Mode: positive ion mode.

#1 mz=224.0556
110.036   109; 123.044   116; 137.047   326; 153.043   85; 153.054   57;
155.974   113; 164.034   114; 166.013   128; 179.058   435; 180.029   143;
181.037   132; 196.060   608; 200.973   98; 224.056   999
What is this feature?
Ion formula probably C10H10NO5+. tR 142 s.
Assigned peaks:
110.036 C6H6O2+•
123.044 C7H7O2+
137.047 C7H7NO2+•
153.043 C7H7NO3+•
153.054 C8H9O3+ loss of C2HNO2
164.034 C8H6NO3+ loss of C2H4O2
166.013 C7H4NO4+ loss of C3H6O
179.058 C9H9NO3+•
180.029 C8H6NO4+ loss of C2H4O
181.037 C8H7NO4+•
196.060 C9H10NO4+ loss of CO
224.056 precursor

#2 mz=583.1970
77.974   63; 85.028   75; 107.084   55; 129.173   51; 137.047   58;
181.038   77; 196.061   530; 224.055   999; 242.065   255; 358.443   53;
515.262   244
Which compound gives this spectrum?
Likely formula C22H31NO16 ([M+NH4]+, ion C22H35N2O16+). tR 129 s.
Assigned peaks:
85.028 C4H5O2+
196.061 C9H10NO4+
224.055 C10H10NO5+
242.065 C10H12NO6+

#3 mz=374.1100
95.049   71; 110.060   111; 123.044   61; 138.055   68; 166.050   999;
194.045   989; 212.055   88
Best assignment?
Formula C15H19NO10, ion [M+H]+. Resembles DIMBOA + O-Hex (C1(CO)OC(OC2Oc3cc(OC)ccc3N(O)C2=O)C(O)C(O)C1O) but not peak for peak; possibly an isomer. tR 129 s.
Assigned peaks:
95.049 C6H7O+
110.060 C6H8NO+
138.055 C7H8NO2+
166.050 C8H8NO3+
194.045 C9H8NO4+
212.055 C9H10NO5+

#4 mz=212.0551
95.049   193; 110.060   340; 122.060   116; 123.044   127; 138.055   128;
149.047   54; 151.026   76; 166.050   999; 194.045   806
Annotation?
Composition C9H10NO5+; not identified further. tR 113 s.
Assigned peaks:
95.049 C6H7O+
110.060 C6H8NO+
122.060 C7H8NO+ loss of C2H2O4
123.044 C7H7O2+ loss of C2H3NO3
138.055 C7H8NO2+ loss of C2H2O3
166.050 C8H8NO3+ loss of CH2O2
194.045 C9H8NO4+ loss of H2O

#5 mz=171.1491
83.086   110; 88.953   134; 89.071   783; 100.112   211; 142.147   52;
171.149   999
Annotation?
Likely formula C9H18N2O ([M+H]+, ion C9H19N2O+). tR 107 s.
Candidates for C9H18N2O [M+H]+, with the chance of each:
2-amino-N-cyclohexylpropanamide, CC(N)C(=O)NC1CCCCC1: 4%
2-(methylamino)-N-(1-methylcyclopentyl)acetamide, CNCC(=O)NC1(C)CCCC1: 4%
1-Cyclohexyl-3-ethylurea, CCNC(=O)NC1CCCCC1: 4%
none of these: 88%
Assigned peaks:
83.086 C6H11+ loss of C3H8N2O
89.071 C3H9N2O+ loss of C6H10
100.112 C6H14N+ loss of C3H5NO
171.149 precursor

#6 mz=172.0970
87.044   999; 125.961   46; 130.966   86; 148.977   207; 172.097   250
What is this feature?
Composition C8H14NO3+; not identified further. May be an in-source fragment. tR 148 s.
Assigned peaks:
87.044 C4H7O2+ loss of C4H7NO
172.097 precursor

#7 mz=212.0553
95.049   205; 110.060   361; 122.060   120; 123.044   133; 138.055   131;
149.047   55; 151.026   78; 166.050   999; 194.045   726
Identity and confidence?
Composition C9H10NO5+; not identified further. tR 125 s.
Assigned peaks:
95.049 C6H7O+
110.060 C6H8NO+
122.060 C7H8NO+ loss of C2H2O4
123.044 C7H7O2+ loss of C2H3NO3
138.055 C7H8NO2+ loss of C2H2O3
166.050 C8H8NO3+ loss of CH2O2
194.045 C9H8NO4+ loss of H2O

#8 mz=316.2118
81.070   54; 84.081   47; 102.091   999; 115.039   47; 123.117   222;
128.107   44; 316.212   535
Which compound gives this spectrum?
Likely formula C16H29NO5 ([M+H]+, ion C16H30NO5+). tR 108 s.
Candidates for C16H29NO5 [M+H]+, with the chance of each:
COC(=O)CCC(=O)OCCN1C(C)(C)CC(O)CC1(C)C: 11%
CC1(C)CC(OC(=O)CCCC(=O)O)CC(C)(C)N1CCO (in silico): 3%
COC(=O)CCC(=O)OC1CC(C)(C)N(CCO)C(C)(C)C1 (in silico): 3%
none of these: 83%
Assigned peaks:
81.070 C6H9+
84.081 C5H10N+
102.091 C5H12NO+
115.039 C5H7O3+
123.117 C9H15+
128.107 C7H14NO+
316.212 precursor

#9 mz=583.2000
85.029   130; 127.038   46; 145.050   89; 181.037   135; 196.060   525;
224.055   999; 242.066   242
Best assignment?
Likely formula C22H31NO16 ([M+NH4]+, ion C22H35N2O16+). tR 128 s.
Assigned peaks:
85.029 C4H5O2+
127.038 C6H7O3+
145.050 C6H9O4+
181.037 C8H7NO4+•
196.060 C9H10NO4+
224.055 C10H10NO5+
242.066 C10H12NO6+

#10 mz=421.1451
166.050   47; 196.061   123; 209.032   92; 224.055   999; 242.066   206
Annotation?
Likely formula C16H21NO11 ([M+NH4]+, ion C16H25N2O11+). tR 112 s.
Candidates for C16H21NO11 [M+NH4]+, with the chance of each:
COc1ccc2c(c1OC)OC(OC1OC(CO)C(O)C(O)C1O)C(=O)N2O: 30%
none of these: 70%
Assigned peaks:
166.050 C8H8NO3+
196.061 C9H10NO4+
224.055 C10H10NO5+
242.066 C10H12NO6+

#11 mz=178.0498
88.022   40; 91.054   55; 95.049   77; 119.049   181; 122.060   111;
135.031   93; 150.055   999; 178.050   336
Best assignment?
Composition C9H8NO3+; not identified further. tR 154 s.
Assigned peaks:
91.054 C7H7+ loss of C2HNO3
95.049 C6H7O+ loss of C3HNO2
119.049 C8H7O+ loss of CHNO2
122.060 C7H8NO+ loss of C2O2
150.055 C8H8NO2+ loss of CO
178.050 precursor

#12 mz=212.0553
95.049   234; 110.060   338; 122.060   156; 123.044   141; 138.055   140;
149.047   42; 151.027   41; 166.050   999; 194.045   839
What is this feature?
Composition C9H10NO5+; not identified further. tR 120 s.
Assigned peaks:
95.049 C6H7O+
110.060 C6H8NO+
122.060 C7H8NO+ loss of C2H2O4
123.044 C7H7O2+ loss of C2H3NO3
138.055 C7H8NO2+ loss of C2H2O3
166.050 C8H8NO3+ loss of CH2O2
194.045 C9H8NO4+ loss of H2O

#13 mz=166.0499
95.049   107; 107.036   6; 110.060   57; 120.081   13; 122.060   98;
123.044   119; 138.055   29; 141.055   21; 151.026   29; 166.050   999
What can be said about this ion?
Formula C8H7NO3, ion [M+H]+. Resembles Coixol (COc1ccc2[nH]c(=O)oc2c1) but not peak for peak; possibly an isomer. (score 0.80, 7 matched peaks). tR 130 s.
Assigned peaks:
95.049 C6H7O+ loss of C2HNO2
110.060 C6H8NO+ loss of C2O2
122.060 C7H8NO+ loss of CO2
123.044 C7H7O2+ loss of HNCO
138.055 C7H8NO2+ loss of CO
151.026 C7H5NO3+•
166.050 precursor

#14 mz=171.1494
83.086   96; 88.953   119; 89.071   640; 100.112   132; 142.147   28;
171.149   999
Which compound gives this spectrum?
Composition C9H19N2O+; not identified further. May be an in-source fragment. tR 98 s.
Assigned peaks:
83.086 C6H11+ loss of C3H8N2O
89.071 C3H9N2O+ loss of C6H10
100.112 C6H14N+ loss of C3H5NO
171.149 precursor

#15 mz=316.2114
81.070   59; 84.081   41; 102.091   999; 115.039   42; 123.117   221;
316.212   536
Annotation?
Likely formula C16H29NO5 ([M+H]+, ion C16H30NO5+). tR 114 s.
Candidates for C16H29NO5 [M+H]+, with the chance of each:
COC(=O)CCC(=O)OCCN1C(C)(C)CC(O)CC1(C)C: 11%
CC1(C)CC(OC(=O)CCCC(=O)O)CC(C)(C)N1CCO (in silico): 3%
COC(=O)CCC(=O)OC1CC(C)(C)N(CCO)C(C)(C)C1 (in silico): 3%
none of these: 83%
Assigned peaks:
81.070 C6H9+
84.081 C5H10N+
102.091 C5H12NO+
115.039 C5H7O3+
123.117 C9H15+
316.212 precursor

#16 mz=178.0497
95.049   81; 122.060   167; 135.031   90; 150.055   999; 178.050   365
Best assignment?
Composition C9H8NO3+; not identified further. tR 123 s.
Assigned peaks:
95.049 C6H7O+ loss of C3HNO2
122.060 C7H8NO+ loss of C2O2
150.055 C8H8NO2+ loss of CO
178.050 precursor

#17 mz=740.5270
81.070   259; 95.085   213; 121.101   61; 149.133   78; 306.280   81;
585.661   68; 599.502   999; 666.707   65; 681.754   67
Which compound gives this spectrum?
phosphatidylethanolamine; PE 36:4; C41H74NO8P; [M+H]+. tR 177 s.
Assigned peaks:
81.070 C6H9+
95.085 C7H11+
121.101 C9H13+
149.133 C11H17+
306.280 C20H36NO+
599.502 C39H67O4+

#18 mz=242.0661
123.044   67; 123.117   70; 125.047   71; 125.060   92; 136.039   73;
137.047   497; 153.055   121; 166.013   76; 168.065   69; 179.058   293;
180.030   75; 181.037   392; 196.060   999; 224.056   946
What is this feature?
Likely formula C10H11NO6 ([M+H]+, ion C10H12NO6+). tR 142 s.
Candidates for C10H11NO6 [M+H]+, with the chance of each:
2,4-Dihydroxy-7,8-dimethoxy-2H-1,4-benzoxazin-3(4H)-one, COc1ccc2c(c1OC)OC(O)C(=O)N2O: 15%
2,4-Dihydroxy-6,7-dimethoxy-2H-1,4-benzoxazin-3(4H)-one, COc1cc2c(cc1OC)N(O)C(=O)C(O)O2: 8%
COc1cc(CC(=O)O)c([N+](=O)[O-])cc1OC: 4%
none of these: 73%
Assigned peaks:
123.044 C7H7O2+
125.060 C7H9O2+
136.039 C7H6NO2+
137.047 C7H7NO2+•
153.055 C8H9O3+ loss of C2H3NO3
166.013 C7H4NO4+ loss of C3H8O2
168.065 C8H10NO3+ loss of C2H2O3
179.058 C9H9NO3+•
180.030 C8H6NO4+ loss of C2H6O2
181.037 C8H7NO4+•
196.060 C9H10NO4+ loss of CH2O2
224.056 C10H10NO5+ loss of H2O

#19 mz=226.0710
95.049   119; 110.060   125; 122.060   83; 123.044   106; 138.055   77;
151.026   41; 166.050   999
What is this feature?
Composition C10H12NO5+; not identified further. tR 147 s.
Assigned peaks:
95.049 C6H7O+
110.060 C6H8NO+
122.060 C7H8NO+
123.044 C7H7O2+
138.055 C7H8NO2+ loss of C3H4O3
166.050 C8H8NO3+ loss of C2H4O2

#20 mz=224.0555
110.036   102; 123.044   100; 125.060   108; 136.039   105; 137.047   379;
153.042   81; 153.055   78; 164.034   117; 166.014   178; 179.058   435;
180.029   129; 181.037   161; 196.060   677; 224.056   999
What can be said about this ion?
Composition C10H10NO5+; not identified further. May be an in-source fragment. tR 128 s.
Assigned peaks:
110.036 C6H6O2+•
123.044 C7H7O2+
125.060 C7H9O2+ loss of C3HNO3
136.039 C7H6NO2+ loss of C3H4O3
137.047 C7H7NO2+•
153.042 C7H7NO3+•
153.055 C8H9O3+ loss of C2HNO2
164.034 C8H6NO3+ loss of C2H4O2
166.014 C7H4NO4+ loss of C3H6O
179.058 C9H9NO3+•
180.029 C8H6NO4+ loss of C2H4O
181.037 C8H7NO4+•
196.060 C9H10NO4+ loss of CO
224.056 precursor

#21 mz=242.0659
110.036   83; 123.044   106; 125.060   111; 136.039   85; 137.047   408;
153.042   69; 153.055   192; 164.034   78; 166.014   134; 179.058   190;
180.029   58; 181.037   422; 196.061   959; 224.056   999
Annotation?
Composition C10H12NO6+; not identified further. tR 129 s.
Assigned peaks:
123.044 C7H7O2+
125.060 C7H9O2+
136.039 C7H6NO2+
137.047 C7H7NO2+•
153.055 C8H9O3+ loss of C2H3NO3
164.034 C8H6NO3+ loss of C2H6O3
166.014 C7H4NO4+ loss of C3H8O2
179.058 C9H9NO3+•
180.029 C8H6NO4+ loss of C2H6O2
181.037 C8H7NO4+•
196.061 C9H10NO4+ loss of CH2O2
224.056 C10H10NO5+ loss of H2O

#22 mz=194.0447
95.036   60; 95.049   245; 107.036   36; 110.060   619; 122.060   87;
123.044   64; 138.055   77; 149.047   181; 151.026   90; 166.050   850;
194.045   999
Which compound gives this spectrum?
Level 3: related to the [M+H]+ ion of Coixol, COc1ccc2[nH]c(=O)oc2c1, with +CO (+27.9949 Da). Ion C9H8NO4+, neutral C9H7NO4. The formula is firmer than the structure. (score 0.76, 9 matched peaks). tR 122 s.
Assigned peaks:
95.049 C6H7O+ loss of C3HNO3
110.060 C6H8NO+ loss of C3O3
122.060 C7H8NO+ loss of C2O3
123.044 C7H7O2+ loss of C2HNO2
138.055 C7H8NO2+ loss of C2O2
151.026 C7H5NO3+•
166.050 C8H8NO3+ loss of CO
194.045 precursor

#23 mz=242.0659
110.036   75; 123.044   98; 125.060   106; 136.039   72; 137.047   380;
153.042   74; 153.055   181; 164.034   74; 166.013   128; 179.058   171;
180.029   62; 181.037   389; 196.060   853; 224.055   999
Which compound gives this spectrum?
Composition C10H12NO6+; not identified further. tR 113 s.
Assigned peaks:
123.044 C7H7O2+
125.060 C7H9O2+
136.039 C7H6NO2+
137.047 C7H7NO2+•
153.055 C8H9O3+ loss of C2H3NO3
164.034 C8H6NO3+ loss of C2H6O3
166.013 C7H4NO4+ loss of C3H8O2
179.058 C9H9NO3+•
180.029 C8H6NO4+ loss of C2H6O2
181.037 C8H7NO4+•
196.060 C9H10NO4+ loss of CH2O2
224.055 C10H10NO5+ loss of H2O

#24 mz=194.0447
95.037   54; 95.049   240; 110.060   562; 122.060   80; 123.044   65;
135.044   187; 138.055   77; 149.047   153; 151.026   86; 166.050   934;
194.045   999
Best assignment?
Composition C9H8NO4+; not identified further. tR 135 s.
Assigned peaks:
95.049 C6H7O+ loss of C3HNO3
110.060 C6H8NO+ loss of C3O3
122.060 C7H8NO+ loss of C2O3
123.044 C7H7O2+ loss of C2HNO2
135.044 C8H7O2+ loss of CHNO2
138.055 C7H8NO2+ loss of C2O2
149.047 C8H7NO2+•
166.050 C8H8NO3+ loss of CO
194.045 precursor

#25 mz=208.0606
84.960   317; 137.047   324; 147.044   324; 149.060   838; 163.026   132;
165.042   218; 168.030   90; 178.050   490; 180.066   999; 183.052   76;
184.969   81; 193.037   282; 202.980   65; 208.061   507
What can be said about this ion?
Ion formula probably C10H10NO4+. tR 111 s.
Assigned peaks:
137.047 C7H7NO2+•
147.044 C9H7O2+ loss of CH3NO2
149.060 C9H9O2+ loss of CHNO2
163.026 C8H5NO3+•
165.042 C8H7NO3+•
168.030 C7H6NO4+ loss of C3H4
178.050 C9H8NO3+ loss of CH2O
180.066 C9H10NO3+ loss of CO
193.037 C9H7NO4+•
208.061 precursor

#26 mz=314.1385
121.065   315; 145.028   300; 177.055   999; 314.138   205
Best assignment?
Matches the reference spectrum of feruloyltyramine. Formula C18H19NO4, ion [M+H]+, structure COc1cc(C=CC(=O)NCCc2ccc(O)cc2)ccc1O. tR 190 s.
Assigned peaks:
121.065 C8H9O+ from *CCc1ccc(O)cc1
145.028 C9H5O2+
177.055 C10H9O3+ feruloyl acylium
314.138 precursor

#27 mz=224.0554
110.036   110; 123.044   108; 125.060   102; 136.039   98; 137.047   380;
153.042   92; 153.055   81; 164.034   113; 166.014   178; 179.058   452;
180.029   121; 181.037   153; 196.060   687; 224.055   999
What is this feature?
Composition C10H10NO5+; not identified further. tR 112 s.
Assigned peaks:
110.036 C6H6O2+•
123.044 C7H7O2+
125.060 C7H9O2+ loss of C3HNO3
136.039 C7H6NO2+ loss of C3H4O3
137.047 C7H7NO2+•
153.042 C7H7NO3+•
153.055 C8H9O3+ loss of C2HNO2
164.034 C8H6NO3+ loss of C2H4O2
166.014 C7H4NO4+ loss of C3H6O
179.058 C9H9NO3+•
180.029 C8H6NO4+ loss of C2H4O
181.037 C8H7NO4+•
196.060 C9H10NO4+ loss of CO
224.055 precursor

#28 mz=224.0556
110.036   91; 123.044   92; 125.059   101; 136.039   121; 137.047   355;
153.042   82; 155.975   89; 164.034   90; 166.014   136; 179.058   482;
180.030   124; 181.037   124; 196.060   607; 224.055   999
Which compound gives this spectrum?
Composition C10H10NO5+; not identified further. tR 136 s.
Assigned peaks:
110.036 C6H6O2+•
123.044 C7H7O2+
125.059 C7H9O2+ loss of C3HNO3
136.039 C7H6NO2+ loss of C3H4O3
137.047 C7H7NO2+•
153.042 C7H7NO3+•
164.034 C8H6NO3+ loss of C2H4O2
166.014 C7H4NO4+ loss of C3H6O
179.058 C9H9NO3+•
180.030 C8H6NO4+ loss of C2H4O
181.037 C8H7NO4+•
196.060 C9H10NO4+ loss of CO
224.055 precursor

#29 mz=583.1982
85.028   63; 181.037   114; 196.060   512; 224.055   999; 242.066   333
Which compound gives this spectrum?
Likely formula C22H31NO16 ([M+NH4]+, ion C22H35N2O16+). tR 119 s.
Assigned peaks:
85.028 C4H5O2+
181.037 C8H7NO4+•
196.060 C9H10NO4+
224.055 C10H10NO5+
242.066 C10H12NO6+

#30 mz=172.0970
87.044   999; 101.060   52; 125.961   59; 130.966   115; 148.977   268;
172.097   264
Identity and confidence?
Composition C8H14NO3+; not identified further. May be an in-source fragment. tR 140 s.
Assigned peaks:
87.044 C4H7O2+ loss of C4H7NO
101.060 C5H9O2+ loss of C3H5NO
172.097 precursor

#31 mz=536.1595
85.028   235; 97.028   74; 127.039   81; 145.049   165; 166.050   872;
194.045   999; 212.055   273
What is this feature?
Composition C21H30NO15+; not identified further. Likely class: Benzoxazines. tR 121 s.
Assigned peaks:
85.028 C4H5O2+
97.028 C5H5O2+
127.039 C6H7O3+
145.049 C6H9O4+
166.050 C8H8NO3+
194.045 C9H8NO4+
212.055 C9H10NO5+

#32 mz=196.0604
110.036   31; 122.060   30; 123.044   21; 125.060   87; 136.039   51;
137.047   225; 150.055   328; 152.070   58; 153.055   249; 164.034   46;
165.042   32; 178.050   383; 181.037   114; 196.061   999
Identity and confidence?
Composition C9H10NO4+; not identified further. tR 112 s.
Assigned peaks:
122.060 C7H8NO+ loss of C2H2O3
123.044 C7H7O2+ loss of C2H3NO2
125.060 C7H9O2+ loss of C2HNO2
136.039 C7H6NO2+ loss of C2H4O2
137.047 C7H7NO2+•
150.055 C8H8NO2+ loss of CH2O2
152.070 C8H10NO2+ loss of CO2
153.055 C8H9O3+ loss of HNCO
164.034 C8H6NO3+ loss of CH4O
178.050 C9H8NO3+ loss of H2O
181.037 C8H7NO4+•
196.061 precursor

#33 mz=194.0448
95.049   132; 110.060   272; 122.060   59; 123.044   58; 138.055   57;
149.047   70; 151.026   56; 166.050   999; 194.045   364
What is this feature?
Composition C9H8NO4+; not identified further. tR 130 s.
Assigned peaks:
95.049 C6H7O+ loss of C3HNO3
110.060 C6H8NO+ loss of C3O3
122.060 C7H8NO+ loss of C2O3
123.044 C7H7O2+ loss of C2HNO2
138.055 C7H8NO2+ loss of C2O2
166.050 C8H8NO3+ loss of CO
194.045 precursor

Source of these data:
Organism or sample type: Zea mays, Bacillus subtilis
Acquired on: Q-Exactive
Preparation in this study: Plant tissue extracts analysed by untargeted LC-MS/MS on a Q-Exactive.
Sample metadata: material: root; time: time point T3
Data set: Corn Time Laps II
Repository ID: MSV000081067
